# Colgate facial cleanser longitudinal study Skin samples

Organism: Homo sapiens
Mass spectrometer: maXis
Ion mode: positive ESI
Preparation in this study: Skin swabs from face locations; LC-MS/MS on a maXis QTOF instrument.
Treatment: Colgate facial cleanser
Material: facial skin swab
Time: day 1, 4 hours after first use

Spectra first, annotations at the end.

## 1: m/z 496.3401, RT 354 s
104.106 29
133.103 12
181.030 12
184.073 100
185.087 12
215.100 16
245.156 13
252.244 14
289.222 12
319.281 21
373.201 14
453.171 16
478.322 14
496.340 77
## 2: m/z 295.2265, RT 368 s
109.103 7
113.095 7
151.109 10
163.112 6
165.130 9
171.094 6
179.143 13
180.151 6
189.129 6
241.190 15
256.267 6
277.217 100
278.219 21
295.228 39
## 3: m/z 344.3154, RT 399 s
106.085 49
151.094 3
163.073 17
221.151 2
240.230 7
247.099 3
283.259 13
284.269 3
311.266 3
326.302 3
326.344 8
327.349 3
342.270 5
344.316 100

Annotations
1 (496.3401): [M+H]+ of LPC 16:0, C24H50NO7P (rule-based lipid annotation). The spectrum gives chain length, not branching or attachment site.
Peaks:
- 104.106 = C5H14NO+
- 184.073 = C5H15NO4P+
- 496.340 = precursor
2 (295.2265): Ion C18H31O3+, likely [M+H]+ of C18H30O3; structure open.
Peaks:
- 113.095 = C7H13O+
- 163.112 = C11H15O+
- 179.143 = C12H19O+
- 277.217 = C18H29O2+ loss of H2O
- 295.228 = precursor
3 (344.3154): Ion C20H42NO3+, likely [M+H]+ of C20H41NO3; structure open. Class: Fatty Acyls.
Peaks:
- 106.085 = C4H12NO2+
- 240.230 = C15H30NO+
- 344.316 = precursor
Chance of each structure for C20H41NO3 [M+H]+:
- N,N-bis(2-hydroxyethyl)hexadecanamide, CCCCCCCCCCCCCCCC(=O)N(CCO)CCO, p=50%
- none of these, p=50%
